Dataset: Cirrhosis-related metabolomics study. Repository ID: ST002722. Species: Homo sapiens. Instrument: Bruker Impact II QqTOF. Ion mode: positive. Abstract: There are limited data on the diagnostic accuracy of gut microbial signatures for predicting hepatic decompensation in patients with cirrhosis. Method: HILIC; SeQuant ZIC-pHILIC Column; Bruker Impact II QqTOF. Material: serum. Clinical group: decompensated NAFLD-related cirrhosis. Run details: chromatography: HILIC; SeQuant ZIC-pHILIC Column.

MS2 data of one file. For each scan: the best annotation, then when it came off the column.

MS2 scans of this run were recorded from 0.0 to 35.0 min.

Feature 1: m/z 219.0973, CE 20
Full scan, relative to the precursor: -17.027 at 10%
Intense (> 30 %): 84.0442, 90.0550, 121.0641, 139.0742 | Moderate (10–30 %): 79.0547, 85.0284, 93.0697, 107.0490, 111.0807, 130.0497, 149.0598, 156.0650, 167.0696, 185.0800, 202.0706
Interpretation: C8H15N2O5+; most likely C8H14N2O5 as [M+H]+. No structure assigned. Class: Carboxylic acids and derivatives. Retention 10.4 min.
Annotated peaks: 202.0706 C8H12NO5+ (loss of NH3); 156.0650 C7H10NO3+ (loss of CH5NO2); 130.0497 C5H8NO3+ (loss of C3H7NO2); 111.0807 C7H11O+; 107.0490 C7H7O+; 93.0697 C7H9+; 90.0550 C3H8NO2+; 85.0284 C4H5O2+; 84.0442 C4H6NO+; 79.0547 C6H7+
Structure candidates for C8H14N2O5 [M+H]+, most likely first: CC(NC(=O)CCC(N)C(=O)O)C(=O)O, p=32%; something else, p=68%

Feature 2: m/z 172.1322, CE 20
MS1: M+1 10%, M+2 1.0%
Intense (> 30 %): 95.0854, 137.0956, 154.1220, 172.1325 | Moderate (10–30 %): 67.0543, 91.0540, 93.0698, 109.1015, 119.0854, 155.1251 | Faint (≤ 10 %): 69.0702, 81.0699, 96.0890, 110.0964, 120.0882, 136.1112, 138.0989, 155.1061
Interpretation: Composition C9H18NO2+; not identified further. Retention 9.5 min.
Annotated peaks: 172.1325 C9H18NO2+ (precursor); 155.1061 C9H15O2+ (loss of NH3); 154.1220 C9H16NO+ (loss of H2O); 137.0956 C9H13O+ (loss of H2O + NH3); 119.0854 C9H11+ (loss of 2 H2O + NH3); 109.1015 C8H13+ (loss of CH5NO2); 95.0854 C7H11+ (loss of C2H7NO2); 93.0698 C7H9+ (loss of C2H9NO2); 91.0540 C7H7+ (loss of C2H11NO2); 67.0543 C5H7+

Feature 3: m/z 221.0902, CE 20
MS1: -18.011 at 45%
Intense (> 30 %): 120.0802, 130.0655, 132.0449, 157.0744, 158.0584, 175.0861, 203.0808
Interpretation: C11H13N2O3+; most likely C11H12N2O3 as [M+H]+. No structure assigned. Class: Indoles and derivatives. Retention 9.1 min.
Annotated peaks: 203.0808 C11H11N2O2+ (loss of H2O); 175.0861 C10H11N2O+ (loss of CH2O2); 158.0584 C10H8NO+ (loss of CH5NO2); 157.0744 C10H9N2+ (loss of CH2O2 + H2O); 132.0449 C8H6NO+ (loss of C3H7NO2); 130.0655 C9H8N+ (loss of C2H5NO3); 120.0802 C8H10N+
Structure candidates for C11H12N2O3 [M+H]+, most likely first: Oxindolylalanine, NC(CC1C(=O)Nc2ccccc21)C(=O)O, p=39%; 2-amino-3-(3-hydroxyindol-3-yl)propanoic acid, NC(CC1(O)C=Nc2ccccc21)C(=O)O, p=5%; 2-(3-amino-2-oxo-3,4-dihydro-1H-quinolin-4-yl)acetic acid, NC1C(=O)Nc2ccccc2C1CC(=O)O, p=4%; NC1CC2(O)C(O)c3ccccc3N2C1=O (in silico), p=3%; something else, p=49%

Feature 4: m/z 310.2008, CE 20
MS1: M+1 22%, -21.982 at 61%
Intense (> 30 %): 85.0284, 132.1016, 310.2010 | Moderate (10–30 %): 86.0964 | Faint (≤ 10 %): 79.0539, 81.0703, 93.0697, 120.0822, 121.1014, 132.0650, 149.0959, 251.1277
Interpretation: Composition C17H28NO4+; not identified further. Class: Fatty Acyls. Retention 9.6 min.
Annotated peaks: 310.2010 C17H28NO4+ (precursor); 251.1277 C14H19O4+ (loss of C3H9N); 149.0959 C10H13O+; 132.1016 C6H14NO2+; 132.0650 C5H10NO3+; 121.1014 C9H13+; 120.0822 C8H10N+; 86.0964 C5H12N+; 85.0284 C4H5O2+; 81.0703 C6H9+; 79.0539 C6H7+

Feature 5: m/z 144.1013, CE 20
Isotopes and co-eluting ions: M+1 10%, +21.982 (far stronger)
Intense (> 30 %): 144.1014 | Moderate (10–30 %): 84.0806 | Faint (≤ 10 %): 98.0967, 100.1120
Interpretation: Composition C7H14NO2+; not identified further. Retention 9.1 min.
Annotated peaks: 144.1014 C7H14NO2+ (precursor); 100.1120 C6H14N+ (loss of CO2); 98.0967 C6H12N+ (loss of CH2O2); 84.0806 C5H10N+ (loss of C2H4O2)

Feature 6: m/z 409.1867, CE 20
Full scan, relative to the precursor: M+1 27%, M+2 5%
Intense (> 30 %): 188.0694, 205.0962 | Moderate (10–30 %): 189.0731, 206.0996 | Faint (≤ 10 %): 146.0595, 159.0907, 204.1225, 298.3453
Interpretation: Composition C22H25N4O4+; not identified further. Class: Indoles and derivatives. Retention 9.5 min.
Annotated peaks: 205.0962 C11H13N2O2+; 204.1225 C9H18NO4+; 188.0694 C11H10NO2+; 146.0595 C9H8NO+

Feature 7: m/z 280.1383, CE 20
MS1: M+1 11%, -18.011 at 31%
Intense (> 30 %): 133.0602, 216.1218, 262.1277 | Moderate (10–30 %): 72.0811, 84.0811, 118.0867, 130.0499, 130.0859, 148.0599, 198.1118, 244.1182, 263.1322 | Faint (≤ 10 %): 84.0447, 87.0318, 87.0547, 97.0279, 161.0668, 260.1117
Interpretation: C11H22NO7+; most likely C11H21NO7 as [M+H]+. No structure assigned. Class: Carboxylic acids and derivatives. Retention 10.5 min.
Annotated peaks: 262.1277 C11H20NO6+ (loss of H2O); 244.1182 C11H18NO5+ (loss of 2 H2O); 216.1218 C10H18NO4+ (loss of CH2O2 + H2O); 198.1118 C10H16NO3+ (loss of CH6O4); 148.0599 C5H10NO4+; 130.0859 C6H12NO2+; 130.0499 C5H8NO3+; 118.0867 C5H12NO2+; 97.0279 C5H5O2+; 84.0811 C5H10N+; 84.0447 C4H6NO+; 72.0811 C4H10N+
Structure candidates for C11H21NO7 [M+H]+, most likely first: N-(1-Deoxy-1-fructosyl)valine, CC(C)C(NCC1(O)OC(CO)C(O)C1O)C(=O)O, p=15%; N-(1-deoxy-fructopyranos-1-yl)-valine betaine, CC(C)C(NCC1(O)OCC(O)C(O)C1O)C(=O)O, p=14%; something else, p=71%

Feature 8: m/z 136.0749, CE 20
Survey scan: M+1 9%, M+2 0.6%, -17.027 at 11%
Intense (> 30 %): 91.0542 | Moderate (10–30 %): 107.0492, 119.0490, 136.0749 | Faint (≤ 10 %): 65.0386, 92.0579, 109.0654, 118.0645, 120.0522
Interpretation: Composition C8H10NO+; not identified further. May be an in-source fragment. Retention 9.5 min.
Annotated peaks: 136.0749 C8H10NO+ (precursor); 119.0490 C8H7O+ (loss of NH3); 118.0645 C8H8N+ (loss of H2O); 107.0492 C7H7O+ (loss of CH3N); 91.0542 C7H7+ (loss of CH3NO); 65.0386 C5H5+ (loss of C3H5NO)

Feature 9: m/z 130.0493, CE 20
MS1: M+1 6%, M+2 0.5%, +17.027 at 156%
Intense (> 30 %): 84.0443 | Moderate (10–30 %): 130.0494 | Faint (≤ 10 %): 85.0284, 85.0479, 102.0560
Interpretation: Composition C5H8NO3+; not identified further. This ion alone may not settle the call. Retention 10.2 min.
Annotated peaks: 130.0494 C5H8NO3+ (precursor); 84.0443 C4H6NO+ (loss of CH2O2)

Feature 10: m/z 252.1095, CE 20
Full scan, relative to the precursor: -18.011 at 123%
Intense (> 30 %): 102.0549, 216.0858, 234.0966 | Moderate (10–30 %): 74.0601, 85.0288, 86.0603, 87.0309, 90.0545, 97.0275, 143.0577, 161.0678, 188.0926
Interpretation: C9H18NO7+; most likely C9H17NO7 as [M+H]+. No structure assigned. Class: Carboxylic acids and derivatives. Retention 10.7 min.
Annotated peaks: 234.0966 C9H16NO6+ (loss of H2O); 216.0858 C9H14NO5+ (loss of 2 H2O); 188.0926 C8H14NO4+ (loss of CH2O2 + H2O); 102.0549 C4H8NO2+; 97.0275 C5H5O2+; 90.0545 C3H8NO2+; 86.0603 C4H8NO+; 85.0288 C4H5O2+; 74.0601 C3H8NO+
Structure candidates for C9H17NO7 [M+H]+, most likely first: N-(1-Deoxy-1-fructosyl)alanine, CC(NCC1(O)OC(CO)C(O)C1O)C(=O)O, p=21%; N-(1-deoxy-fructopyranos-1-yl)-alanine betaine, CC(NCC1(O)OCC(O)C(O)C1O)C(=O)O, p=16%; CC(NC(C=O)C(O)C(O)C(O)CO)C(=O)O, p=14%; CC(NCC(=O)C(O)C(O)C(O)CO)C(=O)O, p=4%; something else, p=45%

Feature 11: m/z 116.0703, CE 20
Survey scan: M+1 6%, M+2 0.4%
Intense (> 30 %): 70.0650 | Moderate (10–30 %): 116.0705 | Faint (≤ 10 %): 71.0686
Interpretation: Composition C5H10NO2+; not identified further. Class: Carboxylic acids and derivatives. May be an in-source fragment. Retention 9.0 min.
Annotated peaks: 116.0705 C5H10NO2+ (precursor); 70.0650 C4H8N+ (loss of CH2O2)

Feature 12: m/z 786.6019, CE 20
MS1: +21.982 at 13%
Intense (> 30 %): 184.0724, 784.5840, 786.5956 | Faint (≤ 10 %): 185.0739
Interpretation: Composition C44H85NO8P+; not identified further. Class: Glycerophospholipids. Retention 9.2 min.
Annotated peaks: 786.5956 C44H85NO8P+ (precursor); 184.0724 C5H15NO4P+

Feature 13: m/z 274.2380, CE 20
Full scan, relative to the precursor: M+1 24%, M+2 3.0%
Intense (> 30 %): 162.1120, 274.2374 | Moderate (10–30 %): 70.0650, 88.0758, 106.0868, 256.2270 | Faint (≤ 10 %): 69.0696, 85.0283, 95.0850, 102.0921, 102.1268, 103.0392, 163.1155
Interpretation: Composition C15H32NO3+; not identified further. Retention 9.6 min.
Annotated peaks: 274.2374 C15H32NO3+ (precursor); 256.2270 C15H30NO2+ (loss of H2O); 162.1120 C7H16NO3+; 106.0868 C4H12NO2+; 103.0392 C4H7O3+; 102.1268 C6H16N+; 102.0921 C5H12NO+; 95.0850 C7H11+; 88.0758 C4H10NO+; 85.0283 C4H5O2+; 70.0650 C4H8N+; 69.0696 C5H9+

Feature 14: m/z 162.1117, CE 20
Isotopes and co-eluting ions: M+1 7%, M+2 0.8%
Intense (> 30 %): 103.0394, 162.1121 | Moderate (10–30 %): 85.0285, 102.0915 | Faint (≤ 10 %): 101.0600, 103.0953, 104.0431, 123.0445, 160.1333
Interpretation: Composition C7H16NO3+; not identified further. Retention 9.6 min.
Annotated peaks: 162.1121 C7H16NO3+ (precursor); 103.0394 C4H7O3+ (loss of C3H9N); 102.0915 C5H12NO+ (loss of C2H4O2); 101.0600 C5H9O2+ (loss of C2H7NO); 85.0285 C4H5O2+ (loss of C3H11NO)

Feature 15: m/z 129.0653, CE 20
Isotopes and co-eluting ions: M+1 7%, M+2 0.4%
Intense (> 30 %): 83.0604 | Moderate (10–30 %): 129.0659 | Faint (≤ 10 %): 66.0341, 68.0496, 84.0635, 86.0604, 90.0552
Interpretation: Composition C5H9N2O2+; not identified further. Class: Carboxylic acids and derivatives. Retention 9.8 min.
Annotated peaks: 129.0659 C5H9N2O2+ (precursor); 90.0552 C3H8NO2+ (loss of C2HN); 86.0604 C4H8NO+ (loss of HNCO); 83.0604 C4H7N2+ (loss of CH2O2)
Structure candidates, most likely first: Glutamine, NC(=O)CCC(N)C(=O)O as [M+H-H2O]+, p=30%; 2-Amino-4-cyanobutanoic acid, N#CCCC(N)C(=O)O as [M+H]+, p=17%; 5-amino-3,4-dihydro-2H-pyrrole-2-carboxylic acid, NC1=NC(C(=O)O)CC1 as [M+H]+, p=6%; something else, p=47%

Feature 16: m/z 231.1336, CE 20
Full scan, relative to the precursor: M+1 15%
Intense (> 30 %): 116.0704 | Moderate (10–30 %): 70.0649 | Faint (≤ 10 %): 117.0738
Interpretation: Composition C10H19N2O4+; not identified further. Class: Carboxylic acids and derivatives. Retention 9.1 min.
Annotated peaks: 116.0704 C5H10NO2+; 70.0649 C4H8N+

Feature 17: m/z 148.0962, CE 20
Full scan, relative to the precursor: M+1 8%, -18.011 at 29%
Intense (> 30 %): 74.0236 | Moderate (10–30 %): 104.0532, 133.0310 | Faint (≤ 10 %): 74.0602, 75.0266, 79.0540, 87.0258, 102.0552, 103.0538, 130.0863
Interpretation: Composition C6H14NO3+; not identified further. Retention 9.2 min.
Annotated peaks: 102.0552 C4H8NO2+ (loss of C2H6O); 74.0236 C2H4NO2+ (loss of C4H10O)

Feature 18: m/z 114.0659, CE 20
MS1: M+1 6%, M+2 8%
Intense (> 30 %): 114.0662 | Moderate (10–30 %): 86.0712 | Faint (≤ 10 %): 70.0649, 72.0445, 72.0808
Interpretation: Composition C4H8N3O+; not identified further. Retention 9.5 min.
Annotated peaks: 114.0662 C4H8N3O+ (precursor); 86.0712 C3H8N3+ (loss of CO); 72.0445 C3H6NO+ (loss of CH2N2)
Structure candidates for C4H7N3O [M+H]+, most likely first: Creatinine, Cn1cc(O)nc1N, p=41%; something else, p=59%

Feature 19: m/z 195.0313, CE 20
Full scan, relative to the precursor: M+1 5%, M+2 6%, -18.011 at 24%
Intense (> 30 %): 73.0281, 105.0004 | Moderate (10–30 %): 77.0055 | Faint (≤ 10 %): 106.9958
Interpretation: C6H11O5S+; most likely C6H10O5S as [M+H]+. No structure assigned. Retention 10.7 min.
Annotated peaks: 105.0004 C3H5O2S+ (loss of C3H6O3); 77.0055 C2H5OS+; 73.0281 C3H5O2+
Structure candidates for C6H10O5S [M+H]+, most likely first: 3-(2-carboxyethylsulfinyl)propanoic acid, O=C(O)CCS(=O)CCC(=O)O, p=41%; something else, p=59%

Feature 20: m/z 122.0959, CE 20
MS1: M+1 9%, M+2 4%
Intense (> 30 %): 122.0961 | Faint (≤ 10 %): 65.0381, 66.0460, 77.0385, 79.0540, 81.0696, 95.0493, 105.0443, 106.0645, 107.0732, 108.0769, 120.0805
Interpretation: Composition C8H12N+; not identified further. Retention 9.6 min.
Annotated peaks: 122.0961 C8H12N+ (precursor); 106.0645 C7H8N+ (loss of CH4); 81.0696 C6H9+ (loss of C2H3N); 79.0540 C6H7+ (loss of C2H5N); 77.0385 C6H5+ (loss of C2H7N); 65.0381 C5H5+ (loss of C3H7N)

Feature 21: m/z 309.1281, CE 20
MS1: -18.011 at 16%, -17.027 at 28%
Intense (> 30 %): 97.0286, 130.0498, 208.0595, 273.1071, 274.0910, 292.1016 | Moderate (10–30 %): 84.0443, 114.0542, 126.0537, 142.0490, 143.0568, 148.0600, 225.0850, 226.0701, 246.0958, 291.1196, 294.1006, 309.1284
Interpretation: C11H21N2O8+; most likely C11H20N2O8 as [M+H]+. No structure assigned. Class: Carboxylic acids and derivatives. Retention 10.8 min.
Annotated peaks: 309.1284 C11H21N2O8+ (precursor); 292.1016 C11H18NO8+ (loss of NH3); 291.1196 C11H19N2O7+ (loss of H2O); 274.0910 C11H16NO7+ (loss of H2O + NH3); 273.1071 C11H17N2O6+ (loss of 2 H2O); 246.0958 C10H16NO6+ (loss of CH5NO2); 226.0701 C10H12NO5+ (loss of CH9NO3); 225.0850 C10H13N2O4+ (loss of CH8O4); 208.0595 C10H10NO4+; 148.0600 C5H10NO4+; 142.0490 C6H8NO3+; 130.0498 C5H8NO3+; 126.0537 C6H8NO2+; 114.0542 C5H8NO2+; 97.0286 C5H5O2+; 84.0443 C4H6NO+
Structure candidates for C11H20N2O8 [M+H]+, most likely first: NC(=O)CCC(NCC(=O)C(O)C(O)C(O)CO)C(=O)O, p=42%; something else, p=58%

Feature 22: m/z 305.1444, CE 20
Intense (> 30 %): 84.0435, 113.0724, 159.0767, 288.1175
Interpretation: C11H21N4O6+; most likely C11H20N4O6 as [M+H]+. No structure assigned. Class: Carboxylic acids and derivatives. Retention 10.7 min.
Annotated peaks: 288.1175 C11H18N3O6+ (loss of NH3); 159.0767 C6H11N2O3+; 113.0724 C5H9N2O+; 84.0435 C4H6NO+
Structure candidates for C11H20N4O6 [M+H]+, most likely first: gamma-glutamylcitrulline, NC(=O)NCCCC(NC(=O)CCC(N)C(=O)O)C(=O)O, p=48%; something else, p=52%

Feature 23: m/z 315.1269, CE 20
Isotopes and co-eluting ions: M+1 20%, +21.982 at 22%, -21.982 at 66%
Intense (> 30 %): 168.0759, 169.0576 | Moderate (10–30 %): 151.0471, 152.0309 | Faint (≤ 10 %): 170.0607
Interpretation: Composition C10H20N4NaO6+; not identified further. Retention 10.1 min.

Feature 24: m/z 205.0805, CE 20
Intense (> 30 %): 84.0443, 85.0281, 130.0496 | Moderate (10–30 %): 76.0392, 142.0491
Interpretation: C7H13N2O5+; most likely C7H12N2O5 as [M+H]+. No structure assigned. Class: Carboxylic acids and derivatives. Retention 10.7 min.
Annotated peaks: 142.0491 C6H8NO3+ (loss of CH5NO2); 130.0496 C5H8NO3+ (loss of C2H5NO2); 85.0281 C4H5O2+; 84.0443 C4H6NO+; 76.0392 C2H6NO2+

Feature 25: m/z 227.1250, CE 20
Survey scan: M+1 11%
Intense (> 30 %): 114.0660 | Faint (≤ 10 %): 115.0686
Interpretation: Composition C8H15N6O2+; not identified further. Retention 9.6 min.
Annotated peaks: 114.0660 C4H8N3O+

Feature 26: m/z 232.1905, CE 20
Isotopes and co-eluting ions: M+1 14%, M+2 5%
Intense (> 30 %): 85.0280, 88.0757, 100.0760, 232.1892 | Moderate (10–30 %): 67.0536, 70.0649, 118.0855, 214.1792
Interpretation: Composition C12H26NO3+; not identified further. Retention 9.6 min.
Annotated peaks: 232.1892 C12H26NO3+ (precursor); 214.1792 C12H24NO2+ (loss of H2O); 118.0855 C5H12NO2+; 100.0760 C5H10NO+; 88.0757 C4H10NO+; 85.0280 C4H5O2+; 70.0649 C4H8N+; 67.0536 C5H7+

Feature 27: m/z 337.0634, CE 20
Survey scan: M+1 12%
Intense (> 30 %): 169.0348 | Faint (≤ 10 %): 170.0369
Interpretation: Composition C10H9N8O6+; not identified further. Retention 9.9 min.
Annotated peaks: 169.0348 C5H5N4O3+

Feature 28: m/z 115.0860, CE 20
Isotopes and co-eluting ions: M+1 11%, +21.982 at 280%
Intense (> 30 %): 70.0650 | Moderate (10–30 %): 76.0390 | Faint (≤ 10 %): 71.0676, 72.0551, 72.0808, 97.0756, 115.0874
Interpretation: Composition C5H11N2O+; not identified further. Class: Carboxylic acids and derivatives. Retention 10.4 min.
Annotated peaks: 115.0874 C5H11N2O+ (precursor); 97.0756 C5H9N2+ (loss of H2O); 72.0808 C4H10N+ (loss of HNCO); 70.0650 C4H8N+ (loss of CH3NO)
Structure candidates, most likely first: 3-aminopiperidin-2-one, NC1CCCNC1=O as [M+H]+, p=34%; Ornithine, NCCCC(N)C(=O)O as [M+H-H2O]+, p=28%; prolinamide, NC(=O)C1CCCN1 as [M+H]+, p=7%; something else, p=31%

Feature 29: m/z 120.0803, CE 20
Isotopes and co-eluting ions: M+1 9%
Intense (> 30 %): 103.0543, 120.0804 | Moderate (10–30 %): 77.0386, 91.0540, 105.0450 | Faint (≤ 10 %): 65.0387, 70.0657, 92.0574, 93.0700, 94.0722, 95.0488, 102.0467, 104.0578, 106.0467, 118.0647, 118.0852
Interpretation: Composition C8H10N+; not identified further. May be an in-source fragment. Retention 9.0 min.
Annotated peaks: 120.0804 C8H10N+ (precursor); 103.0543 C8H7+ (loss of NH3); 93.0700 C7H9+ (loss of HCN); 91.0540 C7H7+ (loss of CH3N); 77.0386 C6H5+ (loss of C2H5N)
